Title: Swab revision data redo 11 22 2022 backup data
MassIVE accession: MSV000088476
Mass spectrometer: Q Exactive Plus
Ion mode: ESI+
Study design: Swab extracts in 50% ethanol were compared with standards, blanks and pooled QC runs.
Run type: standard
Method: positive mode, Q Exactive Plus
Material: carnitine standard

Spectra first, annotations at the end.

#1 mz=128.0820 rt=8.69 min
128.0820 100 precursor
86.0605 39 C4H8NO+ (CH2N2 lost)
100.0761 30
57.0455 21 C2H5N2+ (C3H5NO lost)
82.0657 18
58.0659 13 C3H8N+ (C2H2N2O lost)
72.0450 13 C3H6NO+ (C2H4N2 lost)
111.0555 5 C5H7N2O+ (NH3 lost)
100.0863 5 C4H10N3+ (CO lost)
69.0342 4 C4H5O+ (CH5N3 lost)
74.0719 4
110.0603 3
55.0551 3 C4H7+ (CH3N3O lost)
71.0610 3 C3H7N2+ (C2H3NO lost)
86.0968 3
72.0814 2 C4H10N+ (CN2O lost)
58.0294 2 C2H4NO+ (C3H6N2 lost)
100.0395 2
85.0765 1
55.0186 1
69.0705 1
111.0440 1
56.0503 1
83.0609 1
110.0715 1
70.9505 1
83.0496 1
84.0813 1
69.0453 1
85.0400 1
70.9468 1
110.0966 1
84.0447 1
71.0497 1
#2 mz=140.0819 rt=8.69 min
140.0818 100 precursor
70.0657 31 C4H8N+ (C2H2N2O lost)
98.0605 16 C5H8NO+ (CH2N2 lost)
95.0608 14 C5H7N2+ (CH3NO lost)
116.9721 11
112.0871 10 C5H10N3+ (CO lost)
123.0554 7 C6H7N2O+ (NH3 lost)
112.0395 7
74.0970 6
57.9355 5
112.0759 4
122.0602 4
84.0449 4 C4H6NO+ (C2H4N2 lost)
81.0452 3 C4H5N2+ (C2H5NO lost)
94.0656 2
57.0454 2 C2H5N2+ (C4H5NO lost)
69.0704 2 C5H9+ (CHN3O lost)
96.0447 2 C5H6NO+ (CH4N2 lost)
125.0472 2
71.0609 2 C3H7N2+ (C3H3NO lost)
98.9617 2
94.0404 2 C4H4N3+ (C2H6O lost)
96.0686 2
122.0713 2 C6H8N3+ (H2O lost)
69.0341 2 C4H5O+ (C2H5N3 lost)
70.0294 2 C3H4NO+ (C3H6N2 lost)
113.0349 1
84.0813 1 C5H10N+ (CN2O lost)
113.0428 1
112.0510 1
56.0502 1
83.0610 1
80.0500 1
122.0430 1
97.0763 1
68.0502 1
#3 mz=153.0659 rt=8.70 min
153.0659 100 precursor
136.0394 12 C7H6NO2+ (NH3 lost)
126.0551 7 C6H8NO2+ (HCN lost)
108.0448 7 C6H6NO+ (CH3NO lost)
92.0499 6 C6H6N+ (CH3NO2 lost)
110.0603 6 C6H8NO+ (HNCO lost)
135.0554 3 C7H7N2O+ (H2O lost)
112.0182 2
122.0238 2 C6H4NO2+ (CH5N lost)
125.0710 2 C6H9N2O+ (CO lost)
107.0609 2 C6H7N2+ (CH2O2 lost)
89.0024 2
80.0501 1 C5H6N+ (C2H3NO2 lost)
84.0450 1 C4H6NO+ (C3H3NO lost)
82.0657 1 C5H8N+ (C2HNO2 lost)
108.0566 1
111.0558 1 C5H7N2O+ (C2H2O lost)
95.0131 1 C5H3O2+ (C2H6N2 lost)
71.0498 1 C4H7O+ (C3H2N2O lost)
96.0447 1 C5H6NO+ (C2H3NO lost)
149.0712 1
112.0395 1 C5H6NO2+ (C2H3N lost)
53.0394 1 C4H5+ (C3H4N2O2 lost)
70.0293 1 C3H4NO+ (C4H5NO lost)
#4 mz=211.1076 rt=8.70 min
211.1075 100 precursor
70.0657 33 C4H8N+ (C6H7NO3 lost)
86.0605 21 C4H8NO+ (C6H7NO2 lost)
98.0604 17 C5H8NO+ (C5H7NO2 lost)
193.0971 10 C10H13N2O2+ (H2O lost)
166.0975 10
114.0552 9 C5H8NO2+ (C5H7NO lost)
165.1021 7 C9H13N2O+ (CH2O2 lost)
126.0914 6 C7H12NO+ (C3H3NO2 lost)
98.0967 6 C6H12N+ (C4H3NO3 lost)
151.0747 6 C9H11O2+ (CH4N2O lost)
81.0704 5 C6H9+ (C4H6N2O3 lost)
152.0703 5 C8H10NO2+ (C2H5NO lost)
151.0864 5 C8H11N2O+ (C2H4O2 lost)
68.0501 4 C4H6N+ (C6H9NO3 lost)
114.0665 4
55.0549 4 C4H7+ (C6H8N2O3 lost)
152.0813 4
166.0858 4 C9H12NO2+ (CH3NO lost)
133.1013 4
84.0810 4 C5H10N+ (C5H5NO3 lost)
72.0814 4 C4H10N+ (C6H5NO3 lost)
124.0759 4 C7H10NO+ (C3H5NO2 lost)
147.0246 4
100.0759 4 C5H10NO+ (C5H5NO2 lost)
166.0607 4
124.0870 3
96.0808 3 C6H10N+ (C4H5NO3 lost)
170.0409 3
194.0806 3 C10H12NO3+ (NH3 lost)
69.0706 3 C5H9+ (C5H6N2O3 lost)
184.0757 3
112.0756 3 C6H10NO+ (C4H5NO2 lost)
81.0338 3 C5H5O+ (C5H10N2O2 lost)
147.1162 3
91.0547 3 C7H7+ (C3H8N2O3 lost)
#5 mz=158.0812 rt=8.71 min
112.0760 100 C6H10NO+ (CH2O2 lost)
98.0604 97 C5H8NO+ (C2H4O2 lost)
140.0706 57 C7H10NO2+ (H2O lost)
158.0813 43 precursor
70.0658 43 C4H8N+ (C3H4O3 lost)
112.1123 27
84.0813 19 C5H10N+ (C2H2O3 lost)
84.0449 11 C4H6NO+ (C3H6O2 lost)
83.0497 10 C5H7O+ (C2H5NO2 lost)
116.0708 10 C5H10NO2+ (C2H2O lost)
98.0968 9
116.0901 5
69.0341 5 C4H5O+ (C3H7NO2 lost)
115.1232 5
130.0865 5 C6H12NO2+ (CO lost)
55.0550 4 C4H7+ (C3H5NO3 lost)
115.0868 4
69.0705 3
140.0166 3
140.1067 3
87.0444 2
#6 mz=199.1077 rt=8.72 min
140.0707 100 C7H10NO2+ (C2H5NO lost)
199.1079 98 precursor
154.0863 78 C8H12NO2+ (CH3NO lost)
163.0866 53 C9H11N2O+ (2 H2O lost)
100.0396 50 C4H6NO2+ (C5H9NO lost)
112.0759 45 C6H10NO+ (C3H5NO2 lost)
74.0970 45 C4H12N+ (C5H3NO3 lost)
181.0960 43
157.0975 37 C7H13N2O2+ (C2H2O lost)
70.0657 35 C4H8N+ (C5H7NO3 lost)
121.0762 34 C7H9N2+ (C2H6O3 lost)
140.1068 34 C8H14NO+ (CHNO2 lost)
135.0918 32 C8H11N2+ (CH2O2 + H2O lost)
98.0603 31 C5H8NO+ (C4H7NO2 lost)
182.0809 30 C9H12NO3+ (NH3 lost)
158.0812 27 C7H12NO3+ (C2H3N lost)
100.0761 25 C5H10NO+ (C4H5NO2 lost)
171.1131 24 C8H15N2O2+ (CO lost)
139.0868 20 C7H11N2O+ (C2H4O2 lost)
151.0862 19 C8H11N2O+ (CH4O2 lost)
112.0396 19 C5H6NO2+ (C4H9NO lost)
154.1227 17
171.1491 16
157.1336 15
72.0814 15 C4H10N+ (C5H5NO3 lost)
84.0814 15 C5H10N+ (C4H5NO3 lost)
125.0712 14 C6H9N2O+ (C3H6O2 lost)
84.0451 14 C4H6NO+ (C5H9NO2 lost)
58.0660 12 C3H8N+ (C6H7NO3 lost)
153.1017 12 C8H13N2O+ (CH2O2 lost)
132.9909 11
135.0813 11
140.0461 11 C7H8O3+•
73.9543 10
182.1168 10
69.0705 10 C5H9+ (C4H6N2O3 lost)
#7 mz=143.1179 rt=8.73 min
98.0968 100 C6H12N+ (CH3NO lost)
143.1179 87 precursor
126.0914 73 C7H12NO+ (NH3 lost)
97.0764 22 C5H9N2+ (C2H6O lost)
98.0605 17 C5H8NO+ (C2H7N lost)
58.0659 15 C3H8N+ (C4H7NO lost)
70.0657 12 C4H8N+ (C3H7NO lost)
84.0449 5 C4H6NO+ (C3H9N lost)
84.0812 4
72.0813 3
101.0713 3
100.0761 3
55.0550 3
71.0623 3
115.0868 3
83.0496 3
125.0712 2
68.0501 2
126.0551 2
72.0450 2
125.0231 2
#8 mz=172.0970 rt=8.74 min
154.0863 100 C8H12NO2+ (H2O lost)
126.0915 95 C7H12NO+ (CH2O2 lost)
172.0958 79 precursor
112.0760 38 C6H10NO+ (C2H4O2 lost)
84.0449 37 C4H6NO+ (C4H8O2 lost)
69.0706 25 C5H9+ (C3H5NO3 lost)
98.0604 25 C5H8NO+ (C3H6O2 lost)
130.0500 21 C5H8NO3+ (C3H6 lost)
84.0813 20 C5H10N+ (C3H4O3 lost)
87.0445 19 C4H7O2+ (C4H7NO lost)
97.0653 15 C6H9O+ (C2H5NO2 lost)
76.0399 14 C2H6NO2+ (C6H8O lost)
130.0863 12 C6H12NO2+ (C2H2O lost)
154.1222 11
86.0970 11 C5H12N+ (C3H2O3 lost)
70.0657 11 C4H8N+ (C4H6O3 lost)
55.0186 8 C3H3O+ (C5H11NO2 lost)
127.0505 8
98.0968 7 C6H12N+ (C2H2O3 lost)
86.0605 6 C4H8NO+ (C4H6O2 lost)
137.0596 6 C8H9O2+ (H2O + NH3 lost)
74.0242 5 C2H4NO2+ (C6H10O lost)
81.0704 5 C6H9+ (C2H5NO3 lost)
109.0651 5 C7H9O+ (CH5NO2 lost)
60.0451 5 C2H6NO+ (C6H8O2 lost)
126.1276 4
69.0341 4 C4H5O+ (C4H9NO2 lost)
83.0495 4
110.0603 4
55.0550 4
116.0707 4
108.0422 4
112.1121 3
58.0658 3
155.0813 3
136.0754 3
#9 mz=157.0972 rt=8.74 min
115.0868 100 C5H11N2O+ (C2H2O lost)
70.0658 35 C4H8N+ (C3H5NO2 lost)
114.0664 22
157.0969 18 precursor
140.0706 12 C7H10NO2+ (NH3 lost)
112.0760 11 C6H10NO+ (CH3NO lost)
98.0604 10 C5H8NO+ (C2H5NO lost)
139.0864 7 C7H11N2O+ (H2O lost)
115.9643 5
84.0449 4
112.0395 4
97.0764 3
115.0506 3
112.1125 3
84.0813 3
97.0654 3
116.0709 2
111.0558 2
140.1070 2
86.0603 2
74.9381 2
#10 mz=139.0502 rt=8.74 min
139.0501 100 precursor
112.0395 64 C5H6NO2+ (HCN lost)
121.0398 35 C6H5N2O+ (H2O lost)
93.0451 20 C5H5N2+ (CH2O2 lost)
111.0555 8 C5H7N2O+ (CO lost)
94.0293 8 C5H4NO+ (CH3NO lost)
122.0321 7
122.0236 7 C6H4NO2+ (NH3 lost)
94.0403 7
95.0608 7 C5H7N2+ (CO2 lost)
96.0448 6 C5H6NO+ (HNCO lost)
122.0601 6
96.0809 5
81.0452 4 C4H5N2+ (C2H2O2 lost)
121.0761 4
68.0499 3 C4H6N+ (C2HNO2 lost)
65.0061 3
111.0914 3
97.0396 3 C4H5N2O+ (C2H2O lost)
57.0342 3
94.0654 2
70.0658 2
108.0443 2
111.0634 2
98.0605 2
111.0442 2
68.0250 2
66.0346 2
83.0606 2
95.0495 2
78.0344 2
97.0759 1
93.0698 1
56.0502 1
113.9642 1
84.0448 1
#11 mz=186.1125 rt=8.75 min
83.0860 100 C6H11+ (C3H5NO3 lost)
168.1018 53 C9H14NO2+ (H2O lost)
140.1070 41 C8H14NO+ (CH2O2 lost)
186.1122 29 precursor
55.0550 18 C4H7+ (C5H9NO3 lost)
84.0449 16 C4H6NO+ (C5H10O2 lost)
169.0605 15
141.0655 12
111.0808 11 C7H11O+ (C2H5NO2 lost)
98.0605 10 C5H8NO+ (C4H8O2 lost)
126.0916 9 C7H12NO+ (C2H4O2 lost)
126.0549 8 C6H8NO2+ (C3H8O lost)
76.0399 7 C2H6NO2+ (C7H10O lost)
124.0757 7 C7H10NO+ (C2H6O2 lost)
140.0710 6 C7H10NO2+ (C2H6O lost)
55.0187 6 C3H3O+ (C6H13NO2 lost)
130.0501 6 C5H8NO3+ (C4H8 lost)
112.0758 5 C6H10NO+ (C3H6O2 lost)
84.9603 5
144.0663 5 C6H10NO3+ (C3H6 lost)
98.0966 4 C6H12N+ (C3H4O3 lost)
72.0813 4 C4H10N+ (C5H6O3 lost)
70.0657 4 C4H8N+ (C5H8O3 lost)
127.0502 4
86.0968 4
81.0704 4
84.0811 4
123.0800 4
86.0605 3
112.0392 3
69.0704 3
57.0706 3
151.0753 3
69.0340 3
141.1019 3
140.1432 3
#12 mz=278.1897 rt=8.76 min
278.1900 100 precursor
91.0546 32 C7H7+ benzyl/tropylium
105.0701 32 C8H9+ (C12H15N lost)
117.0701 29 C9H9+ (C11H15N lost)
233.1321 27 C18H17+ (C2H7N lost)
191.0856 20 C15H11+ (C5H13N lost)
218.1091 11 C17H14+•
84.0814 8 C5H10N+ (C15H14 lost)
155.0854 8 C12H11+ (C8H13N lost)
205.1012 8 C16H13+ (*C=C1c2ccccc2CCc2ccccc21)
58.0658 6 C3H8N+ dimethyliminium
204.0934 5 C16H12+•
203.0854 5
179.0856 5 C14H11+ (C6H13N lost)
178.0776 5 C14H10+•
129.0701 3 C10H9+ (C10H15N lost)
115.0544 3 C9H7+ (C11H17N lost)
193.1001 3
192.0944 2
192.8276 2
103.0549 2 C8H7+ (C12H17N lost)
65.9498 2
96.0113 2
61.0149 1

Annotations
1 (128.0820): Composition C5H10N3O+; not identified further.
2 (140.0819): Composition C6H10N3O+; not identified further. (p = 0.99)
3 (153.0659): C7H9N2O2+; most likely C7H8N2O2 as [M+H]+. No structure assigned.
4 (211.1076): C10H15N2O3+; most likely C10H14N2O3 as [M+H]+. No structure assigned. (p = 0.84).
Structure candidates for C10H14N2O3 [M+H]+, most likely first: Cyclic-Pro-hyp, O=C1C2CC(O)CN2C(=O)C2CCCN12, p=0.27 | Pelopurin A, O=C1C2CCCN2C(=O)C2(O)CCCN12, p=0.13 | none of these, p=0.60
5 (158.0812): Composition C7H12NO3+; not identified further.
6 (199.1077): Composition C9H15N2O3+; not identified further. (p = 0.99)
7 (143.1179): C7H15N2O+; most likely C7H14N2O as [M+H]+. No structure assigned.
8 (172.0970): C8H14NO3+; most likely C8H13NO3 as [M+H]+. No structure assigned.
9 (157.0972): Composition C7H13N2O2+; not identified further.
10 (139.0502): C6H7N2O2+; most likely C6H6N2O2 as [M+H]+. No structure assigned. (p = 0.78).
Structure candidates for C6H6N2O2 [M+H]+, most likely first: 2-aminonicotinic acid, Nc1ncccc1C(=O)O, p=0.15 | 6-aminonicotinic acid, Nc1ccc(C(=O)O)cn1, p=0.04 | none of these, p=0.81
11 (186.1125): Composition C9H16NO3+; not identified further. (p = 1.00)
12 (278.1897): Neutral formula C20H23N ([M+H]+); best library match Amitriptyline, SMILES c12ccccc1C(=CCCN(C)C)c1ccccc1CC2.
